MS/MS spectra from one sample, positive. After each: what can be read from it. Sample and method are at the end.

{"spectrum_id": 1, "charge": "1+", "selected_ion_mz": 271.2643, "mz_values": [55.055,57.071,69.071,71.087,73.066,81.071,83.086,85.102,95.086,97.066,97.102,103.076,117.091,121.102,125.096,131.107,135.117,271.263], "intensity_values": [12,45,19,28,5,7,17,14,6,6,13,33,19,5,5,6,5,100], "assignment": ["C4H7+","C4H9+","C5H9+","C5H11+","C4H9O+","C6H9+","C6H11+","C6H13+","C7H11+","C6H9O+","C7H13+","C5H11O2+","C6H13O2+","C9H13+","C8H13O+","C7H15O2+","C10H15+","C17H35O2+ precursor"]}
Result: Likely formula C17H34O2 ([M+H]+, ion C17H35O2+). Likely class: Fatty Acyls. Confidence 0.99. tR 861 s.
Chance of each structure for C17H34O2 [M+H]+: Methyl hexadecanoate, CCCCCCCCCCCCCCCC(=O)OC: 0.38; not listed: 0.62

{"spectrum_id": 2, "charge": "1+", "selected_ion_mz": 344.2292, "mz_values": [69.067,89.060,95.095,107.071,133.086,177.112,266.965,327.202], "intensity_values": [2,100,2,3,70,15,3,10], "assignment": ["","C4H9O2+ from *CCOCCO","","","C6H13O3+ from *CCOCCOCCO","C8H17O4+ from *CCOCCOCCOCCO","",""]}
Result: Best structure, with high confidence: heptaethylene glycol, OCCOCCOCCOCCOCCOCCOCCO (C14H30O8, [M+NH4]+). Likely class: Organooxygen compounds. Confidence 0.95. tR 858 s.
Chance of each structure for C14H30O8 [M+NH4]+: heptaethylene glycol, OCCOCCOCCOCCOCCOCCOCCO: 0.95; not listed: 0.05

{"spectrum_id": 3, "charge": "1+", "selected_ion_mz": 271.2643, "mz_values": [55.055,57.071,69.071,71.086,73.066,81.071,83.086,85.102,89.060,95.086,97.065,97.102,103.076,117.091,121.101,131.107,139.112,271.263], "intensity_values": [11,53,20,30,5,9,18,14,7,10,7,12,36,21,7,6,5,100], "assignment": ["C4H7+","C4H9+","C5H9+","C5H11+","C4H9O+","C6H9+","C6H11+","C6H13+","","C7H11+","C6H9O+","C7H13+","C5H11O2+","C6H13O2+","C9H13+","C7H15O2+","C9H15O+","C17H35O2+ precursor"]}
Result: Likely formula C17H34O2 ([M+H]+, ion C17H35O2+). Likely class: Fatty Acyls. Confidence 0.99. tR 858 s.
Chance of each structure for C17H34O2 [M+H]+: Methyl hexadecanoate, CCCCCCCCCCCCCCCC(=O)OC: 0.38; not listed: 0.62

{"spectrum_id": 4, "charge": "1+", "selected_ion_mz": 344.2292, "mz_values": [89.060,107.071,133.086,177.113,188.926,327.202], "intensity_values": [100,3,68,11,3,5], "assignment": ["C4H9O2+ from *CCOCCO","","C6H13O3+ from *CCOCCOCCO","C8H17O4+ from *CCOCCOCCOCCO","","C14H31O8+ (NH3 lost)"]}
Result: Best structure, with high confidence: heptaethylene glycol, OCCOCCOCCOCCOCCOCCOCCO (C14H30O8, [M+NH4]+). Likely class: Organooxygen compounds. Confidence 0.95. tR 860 s.
Chance of each structure for C14H30O8 [M+NH4]+: heptaethylene glycol, OCCOCCOCCOCCOCCOCCOCCO: 0.95; not listed: 0.05

{"spectrum_id": 5, "charge": "1+", "selected_ion_mz": 297.2801, "mz_values": [55.055,57.071,69.071,71.087,81.071,83.086,85.102,95.086,97.102,107.086,109.102,111.117,121.102,135.117,149.133,232.928,247.243,265.252], "intensity_values": [33,67,93,75,67,100,30,79,95,32,79,32,95,76,64,29,78,57], "assignment": ["C4H7+","C4H9+","C5H9+","C5H11+","C6H9+","C6H11+","C6H13+","C7H11+","C7H13+","C8H11+","C8H13+","C8H15+","C9H13+","C10H15+","C11H17+","","C18H31+ (CH6O2 lost)",""]}
Result: Ion formula C19H37O2+; adduct and structure open. Likely class: Fatty Acyls. Confidence 1.00. tR 860 s.

{"spectrum_id": 6, "charge": "1+", "selected_ion_mz": 271.2643, "mz_values": [55.055,57.071,69.071,71.086,73.066,81.071,83.086,85.102,89.060,95.086,97.065,97.102,103.076,107.086,117.091,131.107,149.133,271.263], "intensity_values": [11,49,20,29,6,5,19,15,6,9,8,14,35,6,20,6,5,100], "assignment": ["C4H7+","C4H9+","C5H9+","C5H11+","C4H9O+","C6H9+","C6H11+","C6H13+","","C7H11+","C6H9O+","C7H13+","C5H11O2+","C8H11+","C6H13O2+","C7H15O2+","C11H17+","C17H35O2+ precursor"]}
Result: Likely formula C17H34O2 ([M+H]+, ion C17H35O2+). Likely class: Fatty Acyls. Confidence 0.99. tR 859 s.
Chance of each structure for C17H34O2 [M+H]+: Methyl hexadecanoate, CCCCCCCCCCCCCCCC(=O)OC: 0.38; not listed: 0.62

{"spectrum_id": 7, "charge": "1+", "selected_ion_mz": 344.2292, "mz_values": [89.060,108.955,133.086,177.112,327.202], "intensity_values": [100,2,77,17,11], "assignment": ["C4H9O2+ from *CCOCCO","","C6H13O3+ from *CCOCCOCCO","","C14H31O8+ (NH3 lost)"]}
Result: Best structure, with high confidence: heptaethylene glycol, OCCOCCOCCOCCOCCOCCOCCO (C14H30O8, [M+NH4]+). Likely class: Organooxygen compounds. Confidence 0.96. tR 857 s.
Chance of each structure for C14H30O8 [M+NH4]+: heptaethylene glycol, OCCOCCOCCOCCOCCOCCOCCO: 0.96; not listed: 0.04

{"spectrum_id": 8, "charge": "1+", "selected_ion_mz": 297.2800, "mz_values": [57.071,69.071,71.087,81.071,83.086,85.102,95.086,97.066,97.102,109.102,111.118,121.102,135.117,149.133,232.928,247.242,265.254,283.032], "intensity_values": [62,73,55,50,87,24,79,22,65,41,21,68,100,65,20,77,42,21], "assignment": ["C4H9+","C5H9+","C5H11+","C6H9+","C6H11+","C6H13+","C7H11+","C6H9O+","C7H13+","C8H13+","C8H15+","C9H13+","C10H15+","C11H17+","","","C18H33O+ (CH4O lost)",""]}
Result: Ion formula C19H37O2+; adduct and structure open. Likely class: Fatty Acyls. Confidence 1.00. tR 858 s.

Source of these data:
Sample origin: Streptomyces coelicolor
Instrument: Diones UltiMate 3000
Preparation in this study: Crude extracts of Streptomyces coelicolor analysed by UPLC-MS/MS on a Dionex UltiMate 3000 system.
Data set: Streptomyces data August 2019
Tags: Streptomyces
Accession: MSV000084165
